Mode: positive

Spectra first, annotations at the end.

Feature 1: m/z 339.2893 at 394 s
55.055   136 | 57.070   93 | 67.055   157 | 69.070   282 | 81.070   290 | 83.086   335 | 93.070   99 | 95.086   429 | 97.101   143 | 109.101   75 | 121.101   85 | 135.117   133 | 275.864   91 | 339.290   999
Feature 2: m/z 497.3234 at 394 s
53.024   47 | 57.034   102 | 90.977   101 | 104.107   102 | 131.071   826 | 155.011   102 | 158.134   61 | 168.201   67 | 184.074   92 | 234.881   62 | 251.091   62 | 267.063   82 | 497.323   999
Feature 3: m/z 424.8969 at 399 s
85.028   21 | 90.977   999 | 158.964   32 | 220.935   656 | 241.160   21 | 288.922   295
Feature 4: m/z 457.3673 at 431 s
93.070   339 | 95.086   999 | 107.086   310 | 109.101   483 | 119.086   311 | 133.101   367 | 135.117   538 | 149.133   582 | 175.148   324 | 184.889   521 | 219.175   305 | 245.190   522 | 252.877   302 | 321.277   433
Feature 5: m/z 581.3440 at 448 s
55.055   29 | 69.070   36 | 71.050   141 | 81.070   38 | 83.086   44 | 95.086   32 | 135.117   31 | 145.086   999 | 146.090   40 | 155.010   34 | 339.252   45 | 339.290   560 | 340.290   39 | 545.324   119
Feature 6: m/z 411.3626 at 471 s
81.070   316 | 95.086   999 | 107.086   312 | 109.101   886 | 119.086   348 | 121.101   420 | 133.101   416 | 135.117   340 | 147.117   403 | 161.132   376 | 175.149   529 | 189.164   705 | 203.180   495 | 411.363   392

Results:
1 (339.2893): Composition C21H39O3+; not identified further. Likely class: Glycerolipids.
Fragment ions: 55.055 C4H7+ | 57.070 C4H9+ | 67.055 C5H7+ | 69.070 C5H9+ | 81.070 C6H9+ | 83.086 C6H11+ | 93.070 C7H9+ | 95.086 C7H11+ | 97.101 C7H13+ | 109.101 C8H13+ | 121.101 C9H13+ | 135.117 C10H15+ | 339.290 C21H39O3+ precursor
2 (497.3234): Composition C29H46NaO5+; not identified further. Likely class: Prenol lipids. Another ion of the same compound would help confirm this.
Fragment ions: 57.034 C3H5O+ | 131.071 C6H11O3+ | 184.074 C9H12O4+• | 251.091 C13H15O5+ | 497.323 C29H46NaO5+ precursor
3 (424.8969): No annotation.
4 (457.3673): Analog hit: Soyaspongenol C | CC1(C)C=CC2(C)CCC3(C)C(=CCC4C5(C)CCC(O)C(C)(CO)C5CCC43C)C2C1 | [M+H]+ | delta +15.9949 | +O. Ion C30H49O3+, neutral C30H48O3. Suggests an extra oxygen (hydroxylated or oxidized form). The scaffold is a hypothesis.
Fragment ions: 93.070 C7H9+ | 95.086 C7H11+ | 107.086 C8H11+ | 109.101 C8H13+ | 119.086 C9H11+ | 133.101 C10H13+ | 135.117 C10H15+ | 149.133 C11H17+ | 175.148 C13H19+ | 219.175 C15H23O+ | 245.190 C17H25O+
5 (581.3440): Ion C28H54O10P+, likely [M+H]+ of C28H53O10P; structure open. Likely class: Glycerophospholipids.
Fragment ions: 71.050 C4H7O+ | 83.086 C6H11+ | 145.086 C7H13O3+ | 339.252 C20H35O4+ | 339.290 C21H39O3+ | 545.324 C28H50O8P+ (loss of 2 H2O)
6 (411.3626): Composition C29H47O+; not identified further.
Fragment ions: 81.070 C6H9+ | 95.086 C7H11+ | 107.086 C8H11+ | 109.101 C8H13+ | 119.086 C9H11+ | 121.101 C9H13+ | 133.101 C10H13+ | 135.117 C10H15+ | 147.117 C11H15+ | 161.132 C12H17+ | 175.149 C13H19+ | 189.164 C14H21+ | 203.180 C15H23+ | 411.363 C29H47O+ precursor
